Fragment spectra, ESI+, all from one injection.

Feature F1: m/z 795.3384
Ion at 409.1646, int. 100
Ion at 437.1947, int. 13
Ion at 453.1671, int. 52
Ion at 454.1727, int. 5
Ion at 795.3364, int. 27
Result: Composition C44H52NaO12+; not identified further. Confidence 0.96. RT = 0.6 min.
Assigned peaks: 453.1671: C27H26NaO5+ | 795.3364: C44H52NaO12+ (precursor)

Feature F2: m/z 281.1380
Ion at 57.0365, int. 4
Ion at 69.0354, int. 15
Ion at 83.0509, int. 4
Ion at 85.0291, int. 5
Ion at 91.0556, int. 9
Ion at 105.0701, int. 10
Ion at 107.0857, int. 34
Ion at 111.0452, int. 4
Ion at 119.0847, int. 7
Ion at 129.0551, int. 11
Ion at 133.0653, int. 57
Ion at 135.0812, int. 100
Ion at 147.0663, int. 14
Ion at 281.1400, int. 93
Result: Composition C15H21O5+; not identified further. Confidence 0.99. RT = 0.7 min.
Assigned peaks: 85.0291: C4H5O2+ loss of C11H16O3 | 105.0701: C8H9+ loss of C7H12O5 | 107.0857: C8H11+ loss of C7H10O5 | 111.0452: C6H7O2+ loss of C9H14O3 | 119.0847: C9H11+ loss of C6H10O5 | 129.0551: C6H9O3+ loss of C9H12O2 | 133.0653: C9H9O+ loss of C6H12O4 | 135.0812: C9H11O+ loss of C6H10O4 | 147.0663: C6H11O4+ loss of C9H10O | 281.1400: C15H21O5+ (precursor)

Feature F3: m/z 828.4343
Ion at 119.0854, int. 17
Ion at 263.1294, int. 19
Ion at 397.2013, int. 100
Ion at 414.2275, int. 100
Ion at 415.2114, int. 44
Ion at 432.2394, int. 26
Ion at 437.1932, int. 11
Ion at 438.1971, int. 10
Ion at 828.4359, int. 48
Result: Unassigned. RT = 0.9 min

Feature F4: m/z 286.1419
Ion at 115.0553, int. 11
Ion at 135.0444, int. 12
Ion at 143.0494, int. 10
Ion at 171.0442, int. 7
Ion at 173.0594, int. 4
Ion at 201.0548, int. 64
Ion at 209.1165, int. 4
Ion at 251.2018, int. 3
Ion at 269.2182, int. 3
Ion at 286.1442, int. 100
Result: [M+H]+ of Piperine (C17H19NO3); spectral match. O=C(C=CC=Cc1ccc2c(c1)OCO2)N1CCCCC1. Class: Alkaloids and derivatives. RT = 0.6 min.
Assigned peaks: 115.0553: C9H7+ loss of C8H13NO3 | 135.0444: C8H7O2+ loss of C9H13NO | 143.0494: C10H7O+ loss of C7H13NO2 | 171.0442: C11H7O2+ loss of C6H13NO | 173.0594: C11H9O2+ (*C=CC=Cc1ccc2c(c1)OCO2) | 201.0548: C12H9O3+ (*C(=O)C=CC=Cc1ccc2c(c1)OCO2) | 286.1442: C17H20NO3+ (precursor)

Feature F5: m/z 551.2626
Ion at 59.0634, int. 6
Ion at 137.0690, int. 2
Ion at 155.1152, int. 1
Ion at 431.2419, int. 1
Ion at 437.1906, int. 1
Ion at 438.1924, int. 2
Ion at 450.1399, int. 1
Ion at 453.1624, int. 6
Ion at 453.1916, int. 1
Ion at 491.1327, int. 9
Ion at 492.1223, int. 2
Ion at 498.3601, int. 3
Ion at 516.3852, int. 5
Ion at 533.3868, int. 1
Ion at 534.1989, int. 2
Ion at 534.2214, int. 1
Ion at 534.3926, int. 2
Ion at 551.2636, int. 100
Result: Not annotated. RT = 0.9 min

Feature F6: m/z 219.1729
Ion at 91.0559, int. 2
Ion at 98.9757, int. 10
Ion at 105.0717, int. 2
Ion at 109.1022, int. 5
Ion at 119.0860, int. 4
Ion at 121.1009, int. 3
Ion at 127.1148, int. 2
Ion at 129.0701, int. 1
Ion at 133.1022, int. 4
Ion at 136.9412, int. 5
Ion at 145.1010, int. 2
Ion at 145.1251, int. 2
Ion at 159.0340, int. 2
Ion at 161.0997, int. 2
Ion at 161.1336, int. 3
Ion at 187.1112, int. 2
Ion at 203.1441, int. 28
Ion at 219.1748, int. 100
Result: Composition C15H23O+; not identified further. Confidence 0.92. RT = 0.5 min.
Assigned peaks: 109.1022: C8H13+ loss of C7H10O | 119.0860: C9H11+ loss of C6H12O | 121.1009: C9H13+ loss of C6H10O | 133.1022: C10H13+ loss of C5H10O | 145.1010: C11H13+ loss of C4H10O | 161.1336: C12H17+ loss of C3H6O | 203.1441: C14H19O+ loss of CH4 | 219.1748: C15H23O+ (precursor)

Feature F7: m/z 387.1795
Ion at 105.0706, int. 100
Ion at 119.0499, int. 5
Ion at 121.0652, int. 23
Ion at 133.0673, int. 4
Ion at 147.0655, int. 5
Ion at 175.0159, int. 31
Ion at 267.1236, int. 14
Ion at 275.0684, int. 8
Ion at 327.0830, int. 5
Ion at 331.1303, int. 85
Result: No confident match or formula. RT = 0.6 min

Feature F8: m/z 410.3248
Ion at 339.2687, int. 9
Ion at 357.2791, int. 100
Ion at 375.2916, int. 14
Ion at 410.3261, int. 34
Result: ChenoDeoxyCholic acid, CC(CCC(=O)O)C1CCC2C3C(O)CC4CC(O)CCC4(C)C3CCC12C or a close isomer (C24H40O4, [M+NH4]+). Likely class: Steroids and steroid derivatives. Confidence 0.96. RT = 0.6 min.
Assigned peaks: 339.2687: C24H35O+ loss of H9NO3 | 357.2791: C24H37O2+ loss of 2 H2O + NH3 | 375.2916: C24H39O3+ loss of H2O + NH3 | 410.3261: C24H44NO4+ (precursor)
Structure candidates for C24H40O4 [M+NH4]+, most likely first: Deoxycholic acid, CC(CCC(=O)O)C1CCC2C3CCC4CC(O)CCC4(C)C3CC(O)C12C: 30% | ChenoDeoxyCholic acid, CC(CCC(=O)O)C1CCC2C3C(O)CC4CC(O)CCC4(C)C3CCC12C: 11% | Hyodeoxycholic acid, CC(CCC(=O)O)C1CCC2C3CC(O)C4CC(O)CCC4(C)C3CCC12C: 9% | 11beta,12beta-Dihydroxy-5beta-cholan-24-oic Acid, CC(CCC(=O)O)C1CCC2C3CCC4CCCCC4(C)C3C(O)C(O)C12C: 5% | CC(CCC(=O)O)C1CCC2C3CCC4CC(O)CCC4(C)C3C(O)CC12C: 5% | something else: 40%

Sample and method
Sample origin: Homo sapiens
Material: plasma
Treatment: rest
Clinical group: healthy control
Method: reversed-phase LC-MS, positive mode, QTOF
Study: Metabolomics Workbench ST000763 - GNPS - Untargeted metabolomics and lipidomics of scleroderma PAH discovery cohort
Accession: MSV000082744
